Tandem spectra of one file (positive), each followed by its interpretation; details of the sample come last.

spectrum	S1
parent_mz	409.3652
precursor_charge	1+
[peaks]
[391.3579, 11] (C26H47O2+ (H2O lost))
[355.3190, 30] (C22H43O3+ (C4H6 lost))
[337.3088, 45] (C22H41O2+ (C4H8O lost))
[319.2987, 77] (C22H39O+ (C4H10O2 lost))
[309.3143, 42] (C21H41O+)
[301.2884, 27]
[291.3038, 25] (C21H39+)
[219.2099, 10] (C16H27+)
[205.1944, 10] (C15H25+)
[203.1787, 10] (C15H23+)
[191.1063, 13]
[189.1630, 12] (C14H21+)
[179.1423, 11] (C12H19O+)
[177.1634, 11] (C13H21+)
[175.1476, 13] (C13H19+)
[167.1427, 10] (C11H19O+)
[165.1270, 10] (C11H17O+)
[163.1477, 17] (C12H19+)
[161.1320, 13] (C12H17+)
[154.1220, 11]
[153.1269, 12] (C10H17O+)
[151.1476, 14] (C11H19+)
[151.0750, 34] (C9H11O2+)
[149.1320, 26] (C11H17+)
[147.1165, 12] (C11H15+)
[139.1113, 13] (C9H15O+)
[137.1320, 25] (C10H17+)
[135.1164, 31] (C10H15+)
[125.1322, 24] (C9H17+)
[123.1165, 47] (C9H15+)
[121.1009, 27] (C9H13+)
[111.1166, 68] (C8H15+)
[109.1009, 63] (C8H13+)
[107.0853, 10] (C8H11+)
[97.1010, 100] (C7H13+)
[95.0854, 62] (C7H11+)
ID: Ion formula C26H49O3+; adduct and structure open. (p = 0.93). Eluted at 28.7 min.

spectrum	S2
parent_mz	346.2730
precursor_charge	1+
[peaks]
[346.2752, 100] (C22H36NO2+ precursor)
[298.3076, 25]
[260.1644, 34] (C16H22NO2+ (C6H14 lost))
[218.7967, 13]
[210.9651, 13]
[205.9407, 13]
[202.0921, 11]
[159.1175, 16]
[145.1018, 21] (C11H13+)
[133.1000, 22] (C10H13+)
[131.0843, 18] (C10H11+)
[122.0800, 16]
[121.1013, 21] (C9H13+)
[119.0847, 24] (C9H11+)
[117.0386, 13]
[107.0850, 17] (C8H11+)
[99.8899, 11]
[95.0851, 24] (C7H11+)
[93.0694, 31] (C7H9+)
[91.0540, 25] (C7H7+)
ID: Ion formula C22H36NO2+; adduct and structure open. (p = 0.96). Eluted at 20.1 min.
Possible structures for C22H35NO2 [M+H]+ (probability): Himbacine, CC1OC(=O)C2CC3CCCCC3C(C=CC3CCCC(C)N3C)C12 0.13; Dihydroatisine, C=C1C2CCC3(CCC4C5(C)CCCC4(CN(CCO)C5)C3C2)C1O 0.05; none of these 0.82

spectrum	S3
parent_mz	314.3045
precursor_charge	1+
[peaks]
[314.3048, 100] (C19H40NO2+ precursor)
[283.2627, 71] (C18H35O2+ (CH5N lost))
ID: Ion formula C19H40NO2+; adduct and structure open. (p = 1.00). Eluted at 23.2 min.

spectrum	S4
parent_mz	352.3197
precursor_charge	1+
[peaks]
[352.3224, 8] (C22H42NO2+ precursor)
[335.2936, 89] (C22H39O2+ (NH3 lost))
[317.2833, 25] (C22H37O+ (H2O + NH3 lost))
[307.2995, 9] (C21H39O+ (CH3NO lost))
[299.2729, 9] (C22H35+ (2 H2O + NH3 lost))
[251.2001, 8] (C16H27O2+)
[237.1848, 6] (C15H25O2+)
[209.1892, 7] (C14H25O+)
[195.1738, 12] (C13H23O+)
[187.1475, 7] (C14H19+)
[179.1426, 9] (C12H19O+)
[177.1635, 7] (C13H21+)
[173.1320, 8] (C13H17+)
[165.1636, 8] (C12H21+)
[163.1478, 9] (C12H19+)
[161.1321, 24] (C12H17+)
[159.1163, 5] (C12H15+)
[153.1270, 7] (C10H17O+)
[151.1477, 11] (C11H19+)
[149.1321, 13] (C11H17+)
[147.1164, 9] (C11H15+)
[145.1007, 6] (C11H13+)
[141.1270, 23] (C9H17O+)
[137.1321, 25] (C10H17+)
[137.0958, 6] (C9H13O+)
[135.1165, 19] (C10H15+)
[133.1009, 11] (C10H13+)
[123.1166, 58] (C9H15+)
[121.1010, 23] (C9H13+)
[119.0852, 8] (C9H11+)
[111.1166, 7] (C8H15+)
[109.1010, 74] (C8H13+)
[107.0853, 11] (C8H11+)
[97.1010, 15] (C7H13+)
[95.0854, 100] (C7H11+)
[93.0698, 9] (C7H9+)
ID: Ion formula C22H42NO2+; adduct and structure open. (p = 0.99). Eluted at 20.4 min.

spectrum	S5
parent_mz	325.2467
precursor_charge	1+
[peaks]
[307.2617, 6]
[290.2111, 18] (C18H28NO2+ (H2O + NH3 lost))
[277.2165, 6]
[272.2006, 3]
[271.2268, 11] (C16H31O3+ (C2H2N2 lost))
[262.2159, 22] (C17H28NO+ (CH5NO2 lost))
[253.2154, 9] (C16H29O2+ (C2H4N2O lost))
[235.2059, 3]
[225.2214, 4]
[217.1939, 4]
[213.1594, 8] (C11H21N2O2+)
[181.1221, 10] (C11H17O2+)
[178.1229, 3]
[168.1016, 4] (C9H14NO2+)
[163.1111, 7] (C11H15O+)
[153.1274, 3]
[149.1315, 3]
[145.1011, 7] (C11H13+)
[137.0951, 3]
[135.1166, 54] (C10H15+)
[133.1012, 4] (C10H13+)
[128.1067, 100] (C7H14NO+)
[125.0957, 5] (C8H13O+)
[123.1164, 5] (C9H15+)
[121.1008, 9] (C9H13+)
[119.0850, 4]
[112.1120, 6] (C7H14N+)
[111.0806, 2]
[109.1010, 10] (C8H13+)
[107.0854, 13] (C8H11+)
[105.0697, 3]
[97.1010, 9] (C7H13+)
[97.0648, 7] (C6H9O+)
[95.0854, 12] (C7H11+)
[93.0697, 12] (C7H9+)
[91.0543, 6] (C7H7+)
ID: Ion formula C18H33N2O3+; adduct and structure open. (p = 0.96). Eluted at 15.0 min.

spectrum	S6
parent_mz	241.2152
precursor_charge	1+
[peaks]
[241.2152, 100] (C15H29O2+ precursor)
[223.2050, 1]
[223.0885, 1]
[210.0565, 2]
[206.1982, 1]
[187.1687, 48] (C11H23O2+ (C4H6 lost))
[185.1309, 1]
[171.1166, 2]
[169.1582, 14] (C11H21O+ (C4H8O lost))
[167.1421, 1]
[157.1013, 1]
[151.1479, 2] (C11H19+ (C4H10O2 lost))
[149.1324, 2]
[121.1010, 1]
[109.1009, 3] (C8H13+)
[103.0752, 2]
[95.0853, 9] (C7H11+)
ID: Ion formula C15H29O2+; adduct and structure open. (p = 0.99). Eluted at 17.7 min.

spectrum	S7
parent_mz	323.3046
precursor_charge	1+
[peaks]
[306.2495, 35]
[305.2949, 82] (C20H37N2+ (H2O lost))
[305.2442, 37]
[218.8448, 29]
[190.0878, 27]
[168.1472, 26]
[163.0764, 24]
[147.8100, 29]
[123.1162, 100] (C9H15+)
[109.1006, 97] (C8H13+)
[95.0853, 67] (C7H11+)
[90.8975, 25]
ID: Ion formula C20H39N2O+; adduct and structure open. (p = 0.94). Eluted at 17.4 min.

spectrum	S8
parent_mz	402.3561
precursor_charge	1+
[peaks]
[402.3572, 64] (C23H48NO4+ precursor)
[384.3472, 4] (C23H46NO3+ (H2O lost))
[269.2467, 73] (C17H33O2+)
[174.1484, 100] (C9H20NO2+)
[156.1379, 19] (C9H18NO+)
[116.1068, 3]
[98.0962, 4]
ID: Likely formula C23H47NO4 ([M+H]+, ion C23H48NO4+). (p = 0.98). Eluted at 26.0 min.

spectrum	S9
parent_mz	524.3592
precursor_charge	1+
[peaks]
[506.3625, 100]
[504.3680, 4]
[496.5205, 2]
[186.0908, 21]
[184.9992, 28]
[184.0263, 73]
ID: No confident match or formula. Eluted at 17.9 min.

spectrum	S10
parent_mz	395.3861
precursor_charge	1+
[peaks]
[395.3879, 8] (C26H51O2+ precursor)
[377.3449, 2]
[359.3649, 2]
[310.3097, 2]
[235.2416, 4]
[233.2258, 8]
[221.2262, 3]
[219.2102, 3]
[207.2102, 3]
[205.1944, 4]
[193.1947, 12] (C14H25+)
[191.1790, 22] (C14H23+)
[179.1791, 9] (C13H23+)
[177.1634, 8] (C13H21+)
[167.1425, 3]
[165.1634, 21] (C12H21+)
[163.1477, 7] (C12H19+)
[151.1478, 57] (C11H19+)
[149.1322, 21] (C11H17+)
[139.1479, 5] (C10H19+)
[137.1321, 44] (C10H17+)
[135.1166, 7] (C10H15+)
[127.1114, 15] (C8H15O+)
[125.1323, 23] (C9H17+)
[125.0957, 2]
[123.1166, 74] (C9H15+)
[121.1009, 6] (C9H13+)
[111.1167, 57] (C8H15+)
[109.1010, 100] (C8H13+)
[107.0854, 4]
[97.1011, 54] (C7H13+)
[95.0854, 44] (C7H11+)
ID: Likely formula C26H50O2 ([M+H]+, ion C26H51O2+). (p = 0.81). Eluted at 28.9 min.

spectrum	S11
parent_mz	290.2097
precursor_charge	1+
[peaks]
[290.2107, 100] (C18H28NO2+ precursor)
[273.1852, 1] (C18H25O2+ (NH3 lost))
[272.2000, 2] (C18H26NO+ (H2O lost))
[262.2159, 22] (C17H28NO+ (CO lost))
[206.1535, 1]
[206.1166, 1]
[194.1170, 8] (C11H16NO2+ (C7H12 lost))
[192.1376, 6] (C12H18NO+ (C6H10O lost))
[188.1064, 2] (C12H14NO+)
[178.1221, 10] (C11H16NO+)
[174.1274, 1]
[165.0903, 1] (C10H13O2+)
[164.1432, 1] (C11H18N+)
[161.0957, 1] (C11H13O+)
[160.1116, 1] (C11H14N+)
[152.1065, 2] (C9H14NO+)
[150.1272, 1] (C10H16N+)
[147.0800, 2] (C10H11O+)
[143.0851, 1]
[138.0909, 1]
[137.0957, 2] (C9H13O+)
[136.0749, 1]
[133.1008, 2] (C10H13+)
[126.1274, 1]
[123.1166, 1]
[122.0597, 1] (C7H8NO+)
[119.0852, 5] (C9H11+)
[112.1119, 1]
[110.0599, 1]
[109.1009, 3] (C8H13+)
[108.0442, 4] (C6H6NO+)
[107.0854, 1]
[105.0699, 1]
[95.0854, 3] (C7H11+)
[93.0698, 1] (C7H9+)
[91.0540, 1] (C7H7+)
ID: Ion formula C18H28NO2+; adduct and structure open. (p = 0.96). Eluted at 13.9 min.

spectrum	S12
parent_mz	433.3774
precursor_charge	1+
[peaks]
[433.3774, 30] (C27H49N2O2+ precursor)
[416.3513, 19] (C27H46NO2+ (NH3 lost))
[399.3250, 5]
[398.3408, 11] (C27H44NO+ (H2O + NH3 lost))
[381.3139, 2]
[244.9969, 3]
[222.9760, 4]
[210.9495, 2]
[173.1643, 3]
[171.1488, 100] (C9H19N2O+)
[156.1379, 4] (C9H18NO+)
[154.1222, 100] (C9H16NO+)
[147.1166, 3]
[137.0957, 3]
[109.1010, 5] (C8H13+)
[98.9840, 19]
[95.0854, 2]
ID: Best ion formula, uncertain: C27H49N2O2+. (p = 0.89). Eluted at 19.4 min.

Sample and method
Source: Mus musculus
Acquired on: LTQ Orbitrap Velos
Sample: material: brain cortex; strain: C57BL/6J; time: 6 days; method: LC-MS/MS lipidomics, positive mode, C18 150 mm; treatment: mock (PBS); extract: MPLEx chloroform/methanol, lipid phase
Study: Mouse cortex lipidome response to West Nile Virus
